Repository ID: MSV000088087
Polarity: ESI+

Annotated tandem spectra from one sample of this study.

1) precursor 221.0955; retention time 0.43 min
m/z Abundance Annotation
56.0500 0.13 C3H6N+
70.0655 0.17 C4H8N+
72.0811 0.23 C4H10N+
74.0604 0.13 C3H8NO+
84.0809 0.13 C5H10N+
86.0966 0.13 C5H12N+
104.0530 0.33 C4H10NS+
108.0446 0.18 C6H6NO+
127.0870 0.17 C6H11N2O+
129.1026 0.09 C6H13N2O+
130.0503 0.08 C5H8NO3+
133.0322 0.27 C5H9O2S+
150.0586 1.00 C5H12NO2S+
175.0873 0.10
Call: C8H17N2O3S+; most likely C8H16N2O3S as [M+H]+. No structure assigned. Likely class: Carboxylic acids and derivatives. Estimated probability 0.97.
Ranked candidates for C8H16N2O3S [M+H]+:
- 30% Alanyl-methionine, CSCCC(NC(=O)C(C)N)C(=O)O
- 70% something else

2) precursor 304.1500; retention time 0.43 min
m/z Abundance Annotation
70.0655 0.11 C4H8N+
72.0811 0.43 C4H10N+
75.0556 0.16 C2H7N2O+
84.0809 0.14 C5H10N+
86.0965 0.53 C5H12N+
110.0715 0.59 C5H8N3+
118.0865 0.32 C5H12NO2+
141.0663 0.36 C6H9N2O2+
143.1182 1.00 C7H15N2O+
156.0769 0.13 C6H10N3O2+
159.0765 0.59 C6H11N2O3+
171.1130 0.16 C8H15N2O2+
173.1288 0.26 C8H17N2O2+
187.0718 0.27 C7H11N2O4+
Call: C12H22N3O6+; most likely C12H21N3O6 as [M+H]+. No structure assigned. Estimated probability 0.96.
Ranked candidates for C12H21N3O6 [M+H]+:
- 9% Gly-Ile-Asp, CCC(C)C(NC(=O)CN)C(=O)NC(CC(=O)O)C(=O)O
- 4% Gly-Leu-Asp, CC(C)CC(NC(=O)CN)C(=O)NC(CC(=O)O)C(=O)O
- 87% something else

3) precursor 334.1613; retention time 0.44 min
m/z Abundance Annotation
72.0811 0.41 C4H10N+
74.0603 0.25 C3H8NO+
84.0809 0.25 C5H10N+
86.0965 0.67 C5H12N+
104.0530 0.26
118.0865 0.31 C5H12NO2+
144.0658 0.23 C6H10NO3+
150.0586 0.25
171.0767 0.34 C7H11N2O3+
173.1288 0.64 C8H17N2O2+
187.1446 0.25 C9H19N2O2+
189.0874 0.60 C7H13N2O4+
201.1239 1.00 C9H17N2O3+
217.0820 0.51 C8H13N2O5+
Call: C13H24N3O7+; most likely C13H23N3O7 as [M+H]+. No structure assigned. Estimated probability 0.96.

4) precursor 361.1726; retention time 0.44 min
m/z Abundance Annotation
72.0811 0.78 C4H10N+
84.0446 0.40 C4H6NO+
84.0810 0.29 C5H10N+
86.0966 1.00 C5H12N+
102.0551 0.28 C4H8NO2+
118.0865 0.59 C5H12NO2+
120.0658 0.33 C4H10NO3+
129.1026 0.65 C6H13N2O+
147.0767 0.35 C5H11N2O3+
181.0611 0.30 C8H9N2O3+
187.1445 0.28 C9H19N2O2+
200.1400 0.63 C9H18N3O2+
201.1239 0.44 C9H17N2O3+
217.0821 0.33 C8H13N2O5+
Call: C14H25N4O7+; most likely C14H24N4O7 as [M+H]+. No structure assigned. Estimated probability 0.92.

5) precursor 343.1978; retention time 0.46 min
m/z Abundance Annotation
70.0655 1.00 C4H8N+
72.0811 0.61 C4H10N+
84.0809 0.32 C5H10N+
86.0966 0.45 C5H12N+
118.0865 0.17 C5H12NO2+
129.1026 0.30 C6H13N2O+
133.0611 0.21 C4H9N2O3+
173.0925 0.27 C7H13N2O3+
185.1653 0.28 C10H21N2O+
209.0926 0.12 C10H13N2O3+
213.1605 0.14 C11H21N2O2+
230.1137 0.18 C9H16N3O4+
245.1133 0.40 C10H17N2O5+
325.1872 0.16 C15H25N4O4+
Call: C15H27N4O5+; most likely C15H26N4O5 as [M+H]+. No structure assigned. Estimated probability 0.96.

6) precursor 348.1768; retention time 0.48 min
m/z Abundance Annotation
72.0811 0.41 C4H10N+
74.0604 0.33 C3H8NO+
84.0445 0.20 C4H6NO+
86.0966 1.00 C5H12N+
102.0551 0.24 C4H8NO2+
118.0865 0.29 C5H12NO2+
140.0711 0.27 C7H10NO2+
150.0587 0.23
173.0925 0.21 C7H13N2O3+
173.1288 0.74 C8H17N2O2+
187.1446 0.35 C9H19N2O2+
200.1400 0.21 C9H18N3O2+
203.1032 0.30 C8H15N2O4+
231.0978 0.19 C9H15N2O5+
Call: C14H26N3O7+; most likely C14H25N3O7 as [M+H]+. No structure assigned. Likely class: Polypeptides. Estimated probability 0.97.
Ranked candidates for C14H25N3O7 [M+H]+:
- 14% Leu-Ser-Glu, CC(C)CC(N)C(=O)NC(CO)C(=O)NC(CCC(=O)O)C(=O)O
- 86% something else

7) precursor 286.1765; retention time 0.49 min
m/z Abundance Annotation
70.0655 1.00 C4H8N+
72.0811 0.43 C4H10N+
84.0809 0.11 C5H10N+
86.0966 0.31 C5H12N+
100.0758 0.11 C5H10NO+
116.0709 0.10 C5H10NO2+
141.1026 0.52 C7H13N2O+
169.0974 0.39 C8H13N2O2+
171.1494 0.37 C9H19N2O+
185.1654 0.11 C10H21N2O+
187.1082 0.14 C8H15N2O3+
215.1392 0.94 C10H19N2O3+
216.1428 0.12
286.1764 0.26 C13H24N3O4+ precursor
Call: C13H24N3O4+; most likely C13H23N3O4 as [M+H]+. No structure assigned. Likely class: Carboxylic acids and derivatives. Estimated probability 0.97.
Ranked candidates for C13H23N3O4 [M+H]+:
- 30% Ala-Val-Pro, CC(N)C(=O)NC(C(=O)N1CCCC1C(=O)O)C(C)C
- 70% something else

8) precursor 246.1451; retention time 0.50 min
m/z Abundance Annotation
69.0702 0.31 C5H9+
86.0966 0.63 C5H12N+
87.0554 0.56 C3H7N2O+
98.0238 0.28 C4H4NO2+
110.0239 0.23 C5H4NO2+
124.0396 0.18 C6H6NO2+
132.1023 0.25 C6H14NO2+
141.1026 0.87 C7H13N2O+
143.1182 0.19 C7H15N2O+
166.0865 1.00 C9H12NO2+
187.1082 0.50 C8H15N2O3+
200.1399 0.27 C9H18N3O2+
212.0921 0.85
229.1185 0.37 C10H17N2O4+
Call: C10H20N3O4+; most likely C10H19N3O4 as [M+H]+. No structure assigned. Likely class: Carboxylic acids and derivatives. Estimated probability 0.99.
Ranked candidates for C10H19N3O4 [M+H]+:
- 18% Asparaginyl-Isoleucine, CCC(C)C(NC(=O)C(N)CC(N)=O)C(=O)O
- 4% Asn-Leu, CC(C)CC(NC(=O)C(N)CC(N)=O)C(=O)O
- 78% something else

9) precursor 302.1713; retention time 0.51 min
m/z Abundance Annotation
70.0655 0.81 C4H8N+
72.0811 0.23 C4H10N+
86.0965 1.00 C5H12N+
110.0715 0.15 C5H8N3+
143.1182 0.34 C7H15N2O+
157.0973 0.53 C7H13N2O2+
157.1337 0.52 C8H17N2O+
185.0926 0.28 C8H13N2O3+
185.1289 0.18 C9H17N2O2+
187.1445 0.52 C9H19N2O2+
200.1399 0.19 C9H18N3O2+
201.1239 0.17 C9H17N2O3+
215.1392 0.65 C10H19N2O3+
302.1710 0.16 C13H24N3O5+ precursor
Call: C13H24N3O5+; most likely C13H23N3O5 as [M+H]+. No structure assigned. Estimated probability 0.99.
Ranked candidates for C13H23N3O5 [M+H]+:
- 9% Ser-Pro-Val, CC(C)C(NC(=O)C1CCCN1C(=O)C(N)CO)C(=O)O
- 5% Pro-Ser-Val, CC(C)C(NC(=O)C(CO)NC(=O)C1CCCN1)C(=O)O
- 86% something else

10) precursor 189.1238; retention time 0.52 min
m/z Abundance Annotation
69.0702 0.04
75.0555 0.25 C2H7N2O+
86.0965 1.00 C5H12N+
87.0999 0.06
132.1022 0.54 C6H14NO2+
133.1055 0.04
143.1181 0.83 C7H15N2O+
144.1214 0.07
189.1237 0.04 C8H17N2O3+ precursor
Call: The ion is C8H17N2O3+. Likely class: Carboxylic acids and derivatives. Estimated probability 1.00.

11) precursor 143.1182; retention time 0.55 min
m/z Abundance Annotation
69.0702 0.15 C5H9+
72.0811 0.13 C4H10N+
75.0555 0.19 C2H7N2O+
84.0446 0.07 C4H6NO+
84.9598 0.68
86.0965 1.00 C5H12N+
87.0999 0.07
98.0602 0.12 C5H8NO+
100.1122 0.26 C6H14N+
102.9704 0.13
114.1154 0.44
120.0238 0.16
122.0195 0.09
143.1182 0.08 C7H15N2O+ precursor
Call: The ion is C7H15N2O+. Possibly formed in the source. Estimated probability 0.94.

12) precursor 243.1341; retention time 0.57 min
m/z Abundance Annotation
69.0703 0.06 C5H9+
70.0655 0.14 C4H8N+
72.0811 0.08 C4H10N+
83.0605 0.17
84.0445 0.58 C4H6NO+
84.0809 0.10 C5H10N+
86.0966 1.00 C5H12N+
127.0505 0.07
129.0662 0.27 C5H9N2O2+
129.1026 0.10
132.1023 0.50 C6H14NO2+
197.1290 0.71 C10H17N2O2+
198.1326 0.09
243.1342 0.11 C11H19N2O4+ precursor
Call: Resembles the [M+H]+ spectrum of Pyroglutamylvaline (CC(C)C(NC(=O)C1CCC(=O)N1)C(=O)O, m/z 229.1183); the precursor differs by +CH2. Formula C11H18N2O4, [M+H]+. Suggests one more CH2 (methylated form or homolog). The formula is firmer than the structure.

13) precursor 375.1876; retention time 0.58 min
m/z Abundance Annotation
70.0655 0.17 C4H8N+
72.0811 0.14 C4H10N+
84.0445 0.09 C4H6NO+
86.0965 0.94 C5H12N+
102.0550 0.08 C4H8NO2+
110.0714 0.12 C5H8N3+
147.0768 0.12 C5H11N2O3+
148.0608 0.18 C5H10NO4+
173.1287 0.17 C8H17N2O2+
183.1132 0.11 C9H15N2O2+
201.1239 1.00 C9H17N2O3+
217.1374 0.09
229.1185 0.21 C10H17N2O4+
245.1135 0.09 C10H17N2O5+
Call: C15H27N4O7+; most likely C15H26N4O7 as [M+H]+. No structure assigned. Likely class: Polypeptides. Estimated probability 0.93.

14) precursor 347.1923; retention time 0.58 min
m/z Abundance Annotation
60.0449 0.40 C2H6NO+
70.0654 0.18 C4H8N+
86.0965 0.84 C5H12N+
105.0660 0.47 C3H9N2O2+
120.0657 0.13 C4H10NO3+
141.1026 0.11 C7H13N2O+
173.1287 0.11 C8H17N2O2+
181.0611 0.15 C8H9N2O3+
183.1132 0.12 C9H15N2O2+
200.1400 0.16 C9H18N3O2+
201.1239 1.00 C9H17N2O3+
216.0980 0.25 C8H14N3O4+
229.1184 0.14 C10H17N2O4+
330.1663 0.10 C14H24N3O6+
Call: C14H27N4O6+; most likely C14H26N4O6 as [M+H]+. No structure assigned. Estimated probability 0.99.

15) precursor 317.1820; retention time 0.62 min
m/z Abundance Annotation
70.0655 0.13 C4H8N+
86.0966 0.69 C5H12N+
113.0711 0.08 C5H9N2O+
132.1023 0.09 C6H14NO2+
141.0662 0.18 C6H9N2O2+
141.1027 0.09 C7H13N2O+
143.1182 0.14 C7H15N2O+
158.0926 0.34 C6H12N3O2+
169.0610 0.10 C7H9N2O3+
183.1133 0.09 C9H15N2O2+
186.0878 0.23 C7H12N3O3+
200.1399 0.10 C9H18N3O2+
201.1239 1.00 C9H17N2O3+
229.1184 0.15 C10H17N2O4+
Call: C13H25N4O5+; most likely C13H24N4O5 as [M+H]+. No structure assigned. Estimated probability 0.91.

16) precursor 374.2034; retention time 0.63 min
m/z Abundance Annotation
70.0655 0.32 C4H8N+
72.0811 0.28 C4H10N+
84.0445 0.16 C4H6NO+
84.0809 0.13 C5H10N+
86.0966 1.00 C5H12N+
87.0554 0.26 C3H7N2O+
115.0507 0.14 C4H7N2O2+
129.1024 0.15 C6H13N2O+
132.0772 0.36 C4H10N3O2+
147.0768 0.23 C5H11N2O3+
201.1240 0.27 C9H17N2O3+
215.1394 0.12 C10H19N2O3+
226.0822 0.23 C9H12N3O4+
243.1087 0.24 C9H15N4O4+
Call: C15H28N5O6+; most likely C15H27N5O6 as [M+H]+. No structure assigned. Likely class: Polypeptides. Estimated probability 0.98.
Ranked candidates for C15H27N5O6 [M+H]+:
- 9% Asn-Gln-Ile, CCC(C)C(NC(=O)C(CCC(N)=O)NC(=O)C(N)CC(N)=O)C(=O)O
- 7% Asn-Gln-Leu, CC(C)CC(NC(=O)C(CCC(N)=O)NC(=O)C(N)CC(N)=O)C(=O)O
- 84% something else

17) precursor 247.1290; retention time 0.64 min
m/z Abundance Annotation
56.0500 0.15 C3H6N+
86.0965 0.87 C5H12N+
88.0394 0.59 C3H6NO2+
104.0530 0.46
132.1023 1.00 C6H14NO2+
141.1026 0.34 C7H13N2O+
166.0865 0.35 C9H12NO2+
183.1133 0.17 C9H15N2O2+
187.1082 0.31 C8H15N2O3+
201.1239 0.87 C9H17N2O3+
202.1274 0.09
212.0921 0.39 C10H14NO4+
229.1184 0.16 C10H17N2O4+
247.1290 0.21 C10H19N2O5+ precursor
Call: The ion is C10H19N2O5+. Likely class: Carboxylic acids and derivatives. Estimated probability 1.00.

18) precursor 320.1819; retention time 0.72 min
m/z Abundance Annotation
60.0449 0.19 C2H6NO+
72.0811 0.22 C4H10N+
74.0603 0.23 C3H8NO+
86.0966 0.54 C5H12N+
98.0602 0.30 C5H8NO+
116.0709 1.00 C5H10NO2+
132.1023 0.24 C6H14NO2+
143.0819 0.71 C6H11N2O2+
161.0922 0.69 C6H13N2O3+
171.0767 0.10 C7H11N2O3+
189.0874 0.76 C7H13N2O4+
197.1291 0.10 C10H17N2O2+
233.1497 0.14 C10H21N2O4+
302.1713 0.18 C13H24N3O5+
Call: C13H26N3O6+; most likely C13H25N3O6 as [M+H]+. No structure assigned. Likely class: Carboxylic acids and derivatives. Estimated probability 0.99.
Ranked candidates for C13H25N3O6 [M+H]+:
- 11% Ser-Thr-Ile, CCC(C)C(NC(=O)C(NC(=O)C(N)CO)C(C)O)C(=O)O
- 9% Ser-Thr-Leu, CC(C)CC(NC(=O)C(NC(=O)C(N)CO)C(C)O)C(=O)O
- 80% something else

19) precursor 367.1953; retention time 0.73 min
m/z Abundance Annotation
60.0449 0.12 C2H6NO+
70.0655 0.30 C4H8N+
72.0811 0.13 C4H10N+
84.0810 0.23 C5H10N+
86.0965 0.23 C5H12N+
110.0715 0.34 C5H8N3+
120.0810 0.28 C8H10N+
207.1134 0.55 C11H15N2O2+
209.1399 0.19 C10H17N4O+
223.1556 0.15 C11H19N4O+
235.1080 0.19 C12H15N2O3+
256.0905 0.13 C8H15N3NaO5+
268.1268 0.55 C10H19N3NaO4+
367.1957 1.00 C15H28N4NaO5+ precursor
Call: C15H28N4NaO5+; most likely C15H28N4O5 as [M+Na]+. No structure assigned. Another ion of the same compound would help confirm this. Estimated probability 0.92.

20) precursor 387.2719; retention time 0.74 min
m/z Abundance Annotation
60.0560 0.12
70.0654 0.66 C4H8N+
72.0811 0.12 C4H10N+
84.0445 0.12 C4H6NO+
86.0965 0.75 C5H12N+
112.0870 0.20 C5H10N3+
157.1085 0.16 C6H13N4O+
183.1496 0.11 C10H19N2O+
203.1393 0.11 C9H19N2O3+
225.1711 0.26 C11H21N4O+
240.0979 0.12
288.2031 0.21 C12H26N5O3+
370.2451 0.11 C17H32N5O4+
387.2715 1.00 C17H35N6O4+ precursor
Call: C17H35N6O4+; most likely C17H34N6O4 as [M+H]+. No structure assigned. Estimated probability 0.96.
